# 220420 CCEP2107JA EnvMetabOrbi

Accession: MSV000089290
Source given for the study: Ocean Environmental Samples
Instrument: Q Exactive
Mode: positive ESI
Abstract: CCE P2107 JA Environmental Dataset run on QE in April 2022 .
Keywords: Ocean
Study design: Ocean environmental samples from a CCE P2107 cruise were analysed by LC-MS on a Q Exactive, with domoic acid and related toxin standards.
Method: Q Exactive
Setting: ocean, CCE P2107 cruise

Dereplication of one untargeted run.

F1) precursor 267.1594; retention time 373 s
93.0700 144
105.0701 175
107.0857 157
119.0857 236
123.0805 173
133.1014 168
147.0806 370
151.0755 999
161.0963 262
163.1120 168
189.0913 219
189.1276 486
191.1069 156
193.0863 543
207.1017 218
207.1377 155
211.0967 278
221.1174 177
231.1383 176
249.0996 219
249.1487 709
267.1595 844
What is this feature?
Likely formula C15H22O4 ([M+H]+, ion C15H23O4+).
Annotated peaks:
- m/z 93.0700 C7H9+
- m/z 105.0701 C8H9+
- m/z 107.0857 C8H11+
- m/z 119.0857 C9H11+
- m/z 123.0805 C8H11O+
- m/z 147.0806 C10H11O+
- m/z 151.0755 C9H11O2+
- m/z 161.0963 C11H13O+
- m/z 163.1120 C11H15O+
- m/z 189.0913 C12H13O2+ loss of C3H10O2
- m/z 189.1276 C13H17O+ loss of C2H6O3
- m/z 191.1069 C12H15O2+ loss of C3H8O2
- m/z 193.0863 C11H13O3+ loss of C4H10O
- m/z 207.1017 C12H15O3+ loss of C3H8O
- m/z 207.1377 C13H19O2+ loss of C2H4O2
- m/z 211.0967 C11H15O4+ loss of C4H8
- m/z 221.1174 C13H17O3+ loss of C2H6O
- m/z 231.1383 C15H19O2+ loss of 2 H2O
- m/z 249.1487 C15H21O3+ loss of H2O
- m/z 267.1595 precursor

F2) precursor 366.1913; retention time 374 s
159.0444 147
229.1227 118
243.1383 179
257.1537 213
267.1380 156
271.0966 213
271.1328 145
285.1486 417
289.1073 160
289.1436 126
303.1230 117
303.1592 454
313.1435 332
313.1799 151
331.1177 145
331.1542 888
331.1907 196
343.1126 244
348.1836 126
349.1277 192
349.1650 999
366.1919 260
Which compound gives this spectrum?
Composition C19H28NO6+; not identified further.
Annotated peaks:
- m/z 159.0444 C10H7O2+
- m/z 229.1227 C15H17O2+
- m/z 243.1383 C16H19O2+
- m/z 257.1537 C17H21O2+
- m/z 267.1380 C18H19O2+ loss of CH9NO4
- m/z 271.0966 C16H15O4+ loss of C3H13NO2
- m/z 271.1328 C17H19O3+ loss of C2H9NO3
- m/z 285.1486 C18H21O3+ loss of CH7NO3
- m/z 289.1073 C16H17O5+ loss of C3H11NO
- m/z 289.1436 C17H21O4+ loss of C2H7NO2
- m/z 303.1230 C17H19O5+ loss of C2H9NO
- m/z 303.1592 C18H23O4+ loss of CH5NO2
- m/z 313.1435 C19H21O4+ loss of 2 H2O + NH3
- m/z 331.1542 C19H23O5+ loss of H2O + NH3
- m/z 349.1650 C19H25O6+ loss of NH3
- m/z 366.1919 precursor

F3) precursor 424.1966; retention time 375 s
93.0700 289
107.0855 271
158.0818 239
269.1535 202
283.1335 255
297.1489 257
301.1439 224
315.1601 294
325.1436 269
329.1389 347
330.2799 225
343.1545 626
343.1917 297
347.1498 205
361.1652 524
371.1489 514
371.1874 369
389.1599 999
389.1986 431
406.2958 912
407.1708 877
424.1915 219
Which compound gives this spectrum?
Composition C21H30NO8+; not identified further.
Annotated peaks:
- m/z 93.0700 C7H9+
- m/z 107.0855 C8H11+
- m/z 158.0818 C7H12NO3+
- m/z 269.1535 C18H21O2+
- m/z 283.1335 C18H19O3+
- m/z 297.1489 C19H21O3+
- m/z 301.1439 C18H21O4+
- m/z 315.1601 C19H23O4+
- m/z 325.1436 C20H21O4+ loss of CH9NO4
- m/z 329.1389 C19H21O5+ loss of C2H9NO3
- m/z 343.1545 C20H23O5+ loss of CH7NO3
- m/z 347.1498 C19H23O6+ loss of C2H7NO2
- m/z 361.1652 C20H25O6+ loss of CH5NO2
- m/z 371.1489 C21H23O6+ loss of 2 H2O + NH3
- m/z 389.1599 C21H25O7+ loss of H2O + NH3
- m/z 407.1708 C21H27O8+ loss of NH3

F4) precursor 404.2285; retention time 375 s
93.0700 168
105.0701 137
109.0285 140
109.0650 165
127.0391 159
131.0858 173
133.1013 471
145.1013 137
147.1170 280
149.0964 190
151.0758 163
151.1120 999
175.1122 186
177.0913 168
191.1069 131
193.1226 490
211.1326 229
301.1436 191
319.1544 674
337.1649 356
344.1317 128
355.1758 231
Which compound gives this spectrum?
Likely formula C19H30O8 ([M+NH4]+, ion C19H34NO8+). Likely class: Fatty Acyls.
Annotated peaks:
- m/z 93.0700 C7H9+
- m/z 105.0701 C8H9+
- m/z 109.0285 C6H5O2+
- m/z 109.0650 C7H9O+
- m/z 127.0391 C6H7O3+
- m/z 147.1170 C11H15+
- m/z 151.0758 C9H11O2+
- m/z 151.1120 C10H15O+
- m/z 175.1122 C12H15O+
- m/z 177.0913 C11H13O2+
- m/z 191.1069 C12H15O2+
- m/z 193.1226 C12H17O2+
- m/z 211.1326 C12H19O3+
- m/z 301.1436 C18H21O4+
- m/z 319.1544 C18H23O5+ loss of CH11NO3
- m/z 337.1649 C18H25O6+ loss of CH9NO2
- m/z 355.1758 C18H27O7+ loss of CH7NO
Ranked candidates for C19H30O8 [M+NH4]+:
- CCC=CCC1C(=O)CCC1CC(=O)OCC1OC(OC)C(O)C(O)C1O (in silico) 0.16
- something else 0.84

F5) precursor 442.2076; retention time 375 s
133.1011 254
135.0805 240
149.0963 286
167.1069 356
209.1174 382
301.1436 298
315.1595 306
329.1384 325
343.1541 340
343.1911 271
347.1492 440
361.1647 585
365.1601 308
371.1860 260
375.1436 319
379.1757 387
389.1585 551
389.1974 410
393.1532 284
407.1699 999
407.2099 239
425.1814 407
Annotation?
Likely formula C21H28O9 ([M+NH4]+, ion C21H32NO9+).
Annotated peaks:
- m/z 135.0805 C9H11O+
- m/z 167.1069 C10H15O2+
- m/z 209.1174 C12H17O3+
- m/z 301.1436 C18H21O4+
- m/z 315.1595 C19H23O4+
- m/z 329.1384 C19H21O5+
- m/z 343.1541 C20H23O5+ loss of CH9NO4
- m/z 347.1492 C19H23O6+ loss of C2H9NO3
- m/z 361.1647 C20H25O6+ loss of CH7NO3
- m/z 365.1601 C19H25O7+ loss of C2H7NO2
- m/z 375.1436 C20H23O7+ loss of CH9NO2
- m/z 379.1757 C20H27O7+ loss of CH5NO2
- m/z 407.1699 C21H27O8+ loss of H2O + NH3
- m/z 425.1814 C21H29O9+ loss of NH3

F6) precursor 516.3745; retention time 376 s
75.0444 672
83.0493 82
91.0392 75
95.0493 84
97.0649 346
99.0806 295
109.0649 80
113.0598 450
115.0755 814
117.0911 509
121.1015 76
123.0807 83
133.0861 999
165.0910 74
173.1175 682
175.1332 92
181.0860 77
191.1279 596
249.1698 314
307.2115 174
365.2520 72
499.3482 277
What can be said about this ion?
Likely formula C24H50O10 ([M+NH4]+, ion C24H54NO10+).
Annotated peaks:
- m/z 75.0444 C3H7O2+
- m/z 83.0493 C5H7O+
- m/z 91.0392 C3H7O3+
- m/z 95.0493 C6H7O+
- m/z 97.0649 C6H9O+
- m/z 99.0806 C6H11O+
- m/z 109.0649 C7H9O+
- m/z 113.0598 C6H9O2+
- m/z 115.0755 C6H11O2+
- m/z 117.0911 C6H13O2+
- m/z 123.0807 C8H11O+
- m/z 165.0910 C10H13O2+
- m/z 173.1175 C9H17O3+
- m/z 175.1332 C9H19O3+
- m/z 181.0860 C10H13O3+
- m/z 191.1279 C9H19O4+
- m/z 249.1698 C12H25O5+
- m/z 499.3482 C24H51O10+ loss of NH3

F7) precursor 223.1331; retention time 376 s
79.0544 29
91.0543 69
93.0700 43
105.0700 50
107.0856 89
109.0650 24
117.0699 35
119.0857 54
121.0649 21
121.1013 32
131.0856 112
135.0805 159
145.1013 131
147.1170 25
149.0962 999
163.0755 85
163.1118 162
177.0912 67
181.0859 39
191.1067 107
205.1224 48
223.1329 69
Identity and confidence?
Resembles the [M+H-H2O]+ spectrum of Methyl jasmonate (CCC=CCC1C(=O)CCC1CC(=O)OC, m/z 207.1380); the precursor differs by +O. That gives C13H19O3+. Treat the relationship as a lead only.
Annotated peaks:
- m/z 79.0544 C6H7+
- m/z 91.0543 C7H7+
- m/z 93.0700 C7H9+
- m/z 105.0700 C8H9+
- m/z 107.0856 C8H11+
- m/z 109.0650 C7H9O+
- m/z 119.0857 C9H11+
- m/z 121.0649 C8H9O+
- m/z 135.0805 C9H11O+ loss of C4H8O2
- m/z 147.1170 C11H15+ loss of C2H4O3
- m/z 163.1118 C11H15O+ loss of C2H4O2
- m/z 181.0859 C10H13O3+ loss of C3H6
- m/z 191.1067 C12H15O2+ loss of CH4O
- m/z 205.1224 C13H17O2+ loss of H2O
- m/z 223.1329 precursor

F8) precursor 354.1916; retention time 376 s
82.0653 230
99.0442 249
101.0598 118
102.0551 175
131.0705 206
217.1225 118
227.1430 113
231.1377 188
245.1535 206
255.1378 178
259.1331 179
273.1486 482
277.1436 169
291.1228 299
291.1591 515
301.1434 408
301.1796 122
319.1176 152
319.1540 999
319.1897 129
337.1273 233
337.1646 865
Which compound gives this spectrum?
Composition C18H28NO6+; not identified further.
Annotated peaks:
- m/z 99.0442 C5H7O2+
- m/z 101.0598 C5H9O2+
- m/z 131.0705 C6H11O3+
- m/z 217.1225 C14H17O2+
- m/z 227.1430 C16H19O+
- m/z 231.1377 C15H19O2+
- m/z 245.1535 C16H21O2+
- m/z 255.1378 C17H19O2+ loss of CH9NO4
- m/z 259.1331 C16H19O3+ loss of C2H9NO3
- m/z 273.1486 C17H21O3+ loss of CH7NO3
- m/z 277.1436 C16H21O4+ loss of C2H7NO2
- m/z 291.1228 C16H19O5+ loss of C2H9NO
- m/z 291.1591 C17H23O4+ loss of CH5NO2
- m/z 301.1434 C18H21O4+ loss of 2 H2O + NH3
- m/z 319.1540 C18H23O5+ loss of H2O + NH3
- m/z 337.1646 C18H25O6+ loss of NH3
